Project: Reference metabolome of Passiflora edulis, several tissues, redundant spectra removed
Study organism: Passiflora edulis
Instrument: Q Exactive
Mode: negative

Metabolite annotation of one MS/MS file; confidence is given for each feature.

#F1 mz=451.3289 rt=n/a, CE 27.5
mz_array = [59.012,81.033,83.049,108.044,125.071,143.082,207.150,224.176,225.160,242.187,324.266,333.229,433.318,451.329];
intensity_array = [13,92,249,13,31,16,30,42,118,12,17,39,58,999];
label = ["","C3H3N3-•","","","","","C12H19N2O-","C12H22N3O-","C12H21N2O2-","C12H24N3O2-","C18H34N3O2- loss of C6H9NO2","C18H29N4O2- loss of C6H14O2","C24H41N4O3- loss of H2O","precursor"]
Interpretation: The ion is C24H43N4O4-. Class: Lactams.

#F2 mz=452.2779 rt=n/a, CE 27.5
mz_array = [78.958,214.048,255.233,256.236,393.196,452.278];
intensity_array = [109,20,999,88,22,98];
label = ["","","C16H31O2- loss of C5H12NO5P","","","precursor"]
Interpretation: Lipid: LPE 16:0 (C21H44NO7P, [M-H]-).

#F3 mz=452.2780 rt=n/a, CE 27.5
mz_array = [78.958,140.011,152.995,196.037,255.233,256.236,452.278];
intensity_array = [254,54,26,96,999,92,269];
label = ["","","","","C16H31O2- loss of C5H12NO5P","","precursor"]
Interpretation: Lipid: LPE 16:0 (C21H44NO7P, [M-H]-).

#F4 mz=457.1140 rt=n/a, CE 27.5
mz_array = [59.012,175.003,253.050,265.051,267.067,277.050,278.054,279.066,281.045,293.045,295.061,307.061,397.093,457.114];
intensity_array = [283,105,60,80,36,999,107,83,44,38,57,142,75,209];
label = ["","","","C16H9O4- loss of C7H12O6","","C17H9O4- loss of C6H12O6","","C17H11O4- loss of C6H10O6","","","C17H11O5- loss of C6H10O5","C18H11O5- loss of C5H10O5","C21H17O8- loss of C2H4O2","precursor"]
Interpretation: Likely formula C23H22O10 ([M-H]-, ion C23H21O10-).
Candidates for C23H22O10 [M-H]-, with the chance of each: CC(=O)OC1C(c2c(O)cc3oc(-c4ccccc4)cc(=O)c3c2O)OC(CO)C(O)C1O (in silico) 9% | CC(=O)OC1C(c2c(O)cc(O)c3c(=O)cc(-c4ccccc4)oc23)OC(CO)C(O)C1O (in silico) 4% | not listed 87%

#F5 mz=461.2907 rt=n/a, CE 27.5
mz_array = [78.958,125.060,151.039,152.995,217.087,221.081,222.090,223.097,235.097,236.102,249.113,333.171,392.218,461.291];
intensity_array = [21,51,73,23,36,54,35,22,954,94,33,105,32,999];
label = ["","","","","","","","","C13H15O4-","","","C19H25O5- loss of C8H16O","","precursor"]
Interpretation: Likely formula C27H42O6 ([M-H]-, ion C27H41O6-).
Candidates for C27H42O6 [M-H]-, with the chance of each: CCC(C)C(=O)C1=C(O)C(CC2C(C(C)(C)O)CCC2(C)O)=C(O)C(C)(CC=C(C)C)C1=O (in silico) 12% | CC(C)=CCC1(C)C(=O)C(C(=O)CC(C)C)=C(O)C(CC2C(C(C)(C)O)CCC2(C)O)=C1O (in silico) 3% | CCC(C)C(=O)C1=C(O)C(C)=C2OC(C(C)(O)CCCC(C)(C)O)CC2(CC=C(C)C)C1=O (in silico) 3% | not listed 82%

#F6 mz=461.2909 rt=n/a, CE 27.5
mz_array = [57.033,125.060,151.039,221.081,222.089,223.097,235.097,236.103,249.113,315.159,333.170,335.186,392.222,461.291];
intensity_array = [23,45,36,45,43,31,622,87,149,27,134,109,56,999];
label = ["","","","","","","C13H15O4-","","C14H17O4-","","","","","precursor"]
Interpretation: Likely formula C27H42O6 ([M-H]-, ion C27H41O6-).
Candidates for C27H42O6 [M-H]-, with the chance of each: CCC(C)C(=O)C1=C(O)C(CC2C(C(C)(C)O)CCC2(C)O)=C(O)C(C)(CC=C(C)C)C1=O (in silico) 12% | CC(C)=CCC1(C)C(=O)C(C(=O)CC(C)C)=C(O)C(CC2C(C(C)(C)O)CCC2(C)O)=C1O (in silico) 3% | CCC(C)C(=O)C1=C(O)C(C)=C2OC(C(C)(O)CCCC(C)(C)O)CC2(CC=C(C)C)C1=O (in silico) 3% | not listed 82%

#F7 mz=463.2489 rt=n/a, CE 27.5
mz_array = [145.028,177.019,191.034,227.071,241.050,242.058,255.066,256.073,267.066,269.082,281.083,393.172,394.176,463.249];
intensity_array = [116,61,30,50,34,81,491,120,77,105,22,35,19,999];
label = ["","C9H5O4-","","C14H11O3-","C14H9O4-","C14H10O4-•","C15H11O4-","","C16H11O4- loss of C13H24O","C16H13O4- loss of C13H22O","C17H13O4- loss of C12H22O","C24H25O5- loss of C5H10","","precursor"]
Interpretation: Likely formula C29H36O5 ([M-H]-, ion C29H35O5-).

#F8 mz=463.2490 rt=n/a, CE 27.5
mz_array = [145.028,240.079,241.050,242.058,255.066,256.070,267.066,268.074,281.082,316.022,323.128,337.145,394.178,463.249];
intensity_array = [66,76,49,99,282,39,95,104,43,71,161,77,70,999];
label = ["","C15H12O3-•","","C14H10O4-•","C15H11O4-","","C16H11O4- loss of C13H24O","C16H12O4-•","C17H13O4- loss of C12H22O","","","C21H21O4- loss of C8H14O","","precursor"]
Interpretation: Likely formula C29H36O5 ([M-H]-, ion C29H35O5-).

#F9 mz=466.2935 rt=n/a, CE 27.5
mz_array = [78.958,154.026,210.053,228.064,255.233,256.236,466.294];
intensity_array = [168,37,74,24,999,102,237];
label = ["","","","","C16H31O2-","","precursor"]
Interpretation: Likely formula C22H46NO7P ([M-H]-, ion C22H45NO7P-). Class: Glycerophospholipids.
Candidates for C22H46NO7P [M-H]-, with the chance of each: CCCCCCCCCCCCCCCC(=O)OCC(O)COP(=O)(O)OCCNC (in silico) 20% | 1-(2-methoxy-5Z-hexadecenyl)-glycero-3-phosphoethanolamine, CCCCCCCCCCC=CCCC(COCC(O)COP(=O)(O)OCCN)OC 5% | CCCCCCCCCCCCCCCC(=O)OCC(COP(=O)(O)OCCN)OC 4% | not listed 71%

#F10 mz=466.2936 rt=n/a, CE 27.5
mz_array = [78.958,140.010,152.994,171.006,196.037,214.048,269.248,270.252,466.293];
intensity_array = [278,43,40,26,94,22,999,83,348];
label = ["","","","","","","C17H33O2- loss of C5H12NO5P","","precursor"]
Interpretation: LPE 17:0, C22H46NO7P, [M-H]-; lysophosphatidylethanolamine by its class-specific fragments.

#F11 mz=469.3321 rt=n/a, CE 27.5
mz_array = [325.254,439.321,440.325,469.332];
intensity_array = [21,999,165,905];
label = ["","C29H43O3- loss of CH2O","","precursor"]
Interpretation: Likely formula C30H46O4 ([M-H]-, ion C30H45O4-). Class: Prenol lipids.

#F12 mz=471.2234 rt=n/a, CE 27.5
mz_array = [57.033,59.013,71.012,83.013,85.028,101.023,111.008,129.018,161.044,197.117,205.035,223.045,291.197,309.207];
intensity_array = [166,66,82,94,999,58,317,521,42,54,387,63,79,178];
label = ["","","","","","","C3HN3O2-•","C6H6FS-","C7H10FOS-","","C8H10FO3S-","","",""]
Interpretation: Level 4: C22H34F2N4O3S | [M-H]-.

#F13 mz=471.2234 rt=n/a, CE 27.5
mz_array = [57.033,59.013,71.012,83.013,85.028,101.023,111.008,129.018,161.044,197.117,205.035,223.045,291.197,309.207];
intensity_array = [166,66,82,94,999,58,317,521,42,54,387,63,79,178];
label = ["","","","","","","C3HN3O2-•","C6H6FS-","C7H10FOS-","","C8H10FO3S-","","",""]
Interpretation: Ion C22H33F2N4O3S-; neutral C22H34F2N4O3S, RDBE 7; structure open.

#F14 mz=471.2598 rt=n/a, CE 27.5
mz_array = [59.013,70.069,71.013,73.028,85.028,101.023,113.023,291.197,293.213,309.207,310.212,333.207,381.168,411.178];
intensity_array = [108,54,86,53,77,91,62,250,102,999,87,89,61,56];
label = ["","","","","","","","C18H27O3- loss of C6H12O6","C18H29O3- loss of C6H10O6","C18H29O4- loss of C6H10O5","","C20H29O4- loss of C4H10O5","",""]
Interpretation: The ion is C24H39O9-.

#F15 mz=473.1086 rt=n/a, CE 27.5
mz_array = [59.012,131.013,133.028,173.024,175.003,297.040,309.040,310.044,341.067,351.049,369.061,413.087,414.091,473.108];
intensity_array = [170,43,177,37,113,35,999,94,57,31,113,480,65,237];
label = ["","","","","","","C17H9O6- loss of C6H12O5","","C18H13O7- loss of C5H8O4","","C19H13O8- loss of C4H8O3","C21H17O9- loss of C2H4O2","","precursor"]
Interpretation: The ion is C23H21O11-.

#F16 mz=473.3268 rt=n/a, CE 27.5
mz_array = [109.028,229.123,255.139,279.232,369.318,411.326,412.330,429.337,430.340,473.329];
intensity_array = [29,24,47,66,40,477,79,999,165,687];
label = ["","","C17H19O2-","","C26H41O- loss of C3H4O4","","","C28H45O3- loss of CO2","","precursor"]
Interpretation: Likely formula C29H46O5 ([M-H]-, ion C29H45O5-).

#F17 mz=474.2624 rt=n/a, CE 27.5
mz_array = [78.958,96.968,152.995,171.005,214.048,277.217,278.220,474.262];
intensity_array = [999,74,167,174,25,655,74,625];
label = ["","","","","","C18H29O2- loss of C5H12NO5P","","precursor"]
Interpretation: Lipid: LPE 18:3 (C23H42NO7P, [M-H]-).

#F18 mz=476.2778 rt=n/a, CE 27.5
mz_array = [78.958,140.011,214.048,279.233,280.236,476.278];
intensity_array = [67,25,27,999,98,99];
label = ["","","","C18H31O2- loss of C5H12NO5P","","precursor"]
Interpretation: Lipid: LPE 18:2 (C23H44NO7P, [M-H]-). The chain is known only by its carbons and double bonds.

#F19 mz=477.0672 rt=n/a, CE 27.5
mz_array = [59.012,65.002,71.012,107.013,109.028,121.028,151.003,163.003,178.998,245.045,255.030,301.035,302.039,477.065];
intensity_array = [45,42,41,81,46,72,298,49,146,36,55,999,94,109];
label = ["","","","","","","","","","C13H9O5-","","C15H9O7- loss of C6H8O6","","precursor"]
Interpretation: [M-H]-, C21H18O13, OC1C(O)C(Oc2c(-c3ccc(O)c(O)c3)oc3cc(O)cc(O)c3c2=O)OC(C(=O)O)C1O, Quercetin-3-O-glucuronide [level 2] Isomers are not excluded. (Phenylpropanoids and polyketides > Flavonoids)

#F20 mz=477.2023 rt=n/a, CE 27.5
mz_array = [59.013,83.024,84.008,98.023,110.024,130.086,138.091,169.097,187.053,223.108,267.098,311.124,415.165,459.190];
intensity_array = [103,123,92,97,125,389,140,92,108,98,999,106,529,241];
label = ["","","","","","","C6H10N4-•","","","C11H15N2O3-","C12H15N2O5-","","C17H27N4O6S- loss of C2H6O2",""]
Interpretation: Likely formula C19H34N4O8S ([M-H]-, ion C19H33N4O8S-).

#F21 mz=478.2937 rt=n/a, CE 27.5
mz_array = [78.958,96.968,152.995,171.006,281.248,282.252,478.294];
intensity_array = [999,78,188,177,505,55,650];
label = ["","","","","C18H33O2- loss of C5H12NO5P","","precursor"]
Interpretation: [M-H]- of LPE 18:1, C23H46NO7P (rule-based lipid annotation). Double-bond position and branching are not determined.

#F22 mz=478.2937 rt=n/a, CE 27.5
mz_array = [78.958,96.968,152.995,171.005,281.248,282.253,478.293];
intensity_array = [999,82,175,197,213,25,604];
label = ["","","","","C18H33O2- loss of C5H12NO5P","","precursor"]
Interpretation: lysophosphatidylethanolamine; LPE 18:1; C23H46NO7P; [M-H]-. Double-bond position and branching are not determined.

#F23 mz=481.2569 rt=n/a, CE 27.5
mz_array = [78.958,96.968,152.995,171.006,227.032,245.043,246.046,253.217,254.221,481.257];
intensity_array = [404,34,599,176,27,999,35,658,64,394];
label = ["","","","","","","","C16H29O2-","","precursor"]
Interpretation: [M-H]- of LPG 16:1, C22H43O9P (rule-based lipid annotation). The chain is known only by its carbons and double bonds.

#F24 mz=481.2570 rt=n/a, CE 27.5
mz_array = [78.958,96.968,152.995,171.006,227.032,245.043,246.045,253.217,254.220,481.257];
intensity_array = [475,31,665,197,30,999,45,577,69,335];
label = ["","","","","","C6H14O8P-","","C16H29O2-","","precursor"]
Interpretation: lysophosphatidylglycerol; LPG 16:1; C22H43O9P; [M-H]-.

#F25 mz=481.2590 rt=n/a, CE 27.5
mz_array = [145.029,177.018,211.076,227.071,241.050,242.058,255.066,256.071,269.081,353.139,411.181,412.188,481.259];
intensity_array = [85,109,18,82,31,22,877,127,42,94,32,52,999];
label = ["","","","","","","C15H11O4-","","","C21H21O5- loss of C8H16O","","","precursor"]
Interpretation: Likely formula C29H38O6 ([M-H]-, ion C29H37O6-). Class: Prenol lipids.

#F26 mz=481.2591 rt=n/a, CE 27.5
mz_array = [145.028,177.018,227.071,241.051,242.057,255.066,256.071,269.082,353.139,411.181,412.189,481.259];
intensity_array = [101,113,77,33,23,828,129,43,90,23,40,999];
label = ["","","C14H11O3-","","","C15H11O4-","","C16H13O4-","C21H21O5- loss of C8H16O","","","precursor"]
Interpretation: Likely formula C29H38O6 ([M-H]-, ion C29H37O6-).

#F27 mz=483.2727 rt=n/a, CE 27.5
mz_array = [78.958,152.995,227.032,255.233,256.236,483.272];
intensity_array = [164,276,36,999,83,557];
label = ["","","","C16H31O2-","","precursor"]
Interpretation: Fragments are those of a lysophosphatidylglycerol. Mass fits LPG 16:0, C22H45O9P, as [M-H]-. Branching and the place of the chain on the backbone are not determined.

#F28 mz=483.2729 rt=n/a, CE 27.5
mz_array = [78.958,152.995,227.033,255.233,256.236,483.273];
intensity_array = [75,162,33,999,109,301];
label = ["","","","C16H31O2-","","precursor"]
Interpretation: LPG 16:0, C22H45O9P, [M-H]-; lysophosphatidylglycerol by its class-specific fragments. Branching and the place of the chain on the backbone are not determined.

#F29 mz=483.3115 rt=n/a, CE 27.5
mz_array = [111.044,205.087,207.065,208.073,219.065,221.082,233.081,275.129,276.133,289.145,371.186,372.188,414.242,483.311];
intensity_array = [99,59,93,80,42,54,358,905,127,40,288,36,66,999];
label = ["","C12H13O3-","","","","C12H13O4-","C13H13O4-","C16H19O4-","","C17H21O4- loss of C13H22O","","","","precursor"]
Interpretation: Likely formula C30H44O5 ([M-H]-, ion C30H43O5-).
Candidates for C30H44O5 [M-H]-, with the chance of each: C=C(C)C1CCC(C)(O)C1CC1=C(O)C(CC=C(C)C)(CC=C(C)C)C(=O)C(C(=O)C(C)C)=C1O 13% | CC(C)=CCCC1(C)C(O)CC2(CC=C(C)C)C(=O)C1(C(=O)C(C)C)C(=O)C(CC=C(C)C)=C2O 5% | CC(C)=CCC1(CC=C(C)C)C(=O)C(C(=O)C(C)C)=C(O)C(C2CC3(C(C)C)CCC2(C)O3)=C1O 4% | C=C(C)C1CCC(C)(O)C(C2=C(O)C(CC=C(C)C)(CC=C(C)C)C(=O)C(C(=O)C(C)C)=C2O)C1 3% | not listed 75%

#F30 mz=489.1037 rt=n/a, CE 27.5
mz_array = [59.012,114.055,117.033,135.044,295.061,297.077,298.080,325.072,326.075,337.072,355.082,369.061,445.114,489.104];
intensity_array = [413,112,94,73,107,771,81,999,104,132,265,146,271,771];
label = ["","","","","C17H11O5- loss of C6H10O7","C17H13O5- loss of C6H8O7","","C18H13O6- loss of C5H8O6","","C19H13O6- loss of C4H8O6","C19H15O7- loss of C4H6O5","","C22H21O10- loss of CO2","precursor"]
Interpretation: Likely formula C23H22O12 ([M-H]-, ion C23H21O12-).

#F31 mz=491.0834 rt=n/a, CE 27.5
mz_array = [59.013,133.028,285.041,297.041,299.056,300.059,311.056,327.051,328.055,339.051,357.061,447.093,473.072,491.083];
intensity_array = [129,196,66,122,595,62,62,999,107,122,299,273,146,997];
label = ["","","C15H9O6-","C16H9O6- loss of C6H10O7","C16H11O6- loss of C6H8O7","","","C17H11O7- loss of C5H8O6","","C18H11O7- loss of C4H8O6","C18H13O8- loss of C4H6O5","C21H19O11- loss of CO2","C22H17O12- loss of H2O","precursor"]
Interpretation: Likely formula C22H20O13 ([M-H]-, ion C22H19O13-).
Candidates for C22H20O13 [M-H]-, with the chance of each: Carminic acid, Cc1c(C(=O)O)c(O)cc2c1C(=O)c1c(O)c(C3OC(CO)C(O)C(O)C3O)c(O)c(O)c1C2=O 14% | not listed 86%

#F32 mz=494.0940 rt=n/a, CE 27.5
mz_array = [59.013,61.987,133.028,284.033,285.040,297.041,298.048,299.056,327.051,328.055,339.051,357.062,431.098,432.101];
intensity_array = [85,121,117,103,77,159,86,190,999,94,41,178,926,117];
label = ["","","","C15H8O6-•","C15H9O6-","C16H9O6- loss of C5H11NO7","","C16H11O6- loss of C5H9NO7","C17H11O7- loss of C4H9NO6","","C18H11O7- loss of C3H9NO6","C18H13O8- loss of C3H7NO5","",""]
Interpretation: The ion is C21H20NO13-.

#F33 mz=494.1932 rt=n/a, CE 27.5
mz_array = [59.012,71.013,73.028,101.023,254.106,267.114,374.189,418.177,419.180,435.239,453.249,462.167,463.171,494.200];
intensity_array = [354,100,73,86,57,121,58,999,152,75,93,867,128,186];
label = ["","","","","","C16H15N2O2-","C23H24N3O2- loss of C3H4O5","C24H24N3O4- loss of C2H4O3","","","","C25H24N3O6- loss of CH4O","","precursor"]
Interpretation: Likely formula C26H29N3O7 ([M-H]-, ion C26H28N3O7-).
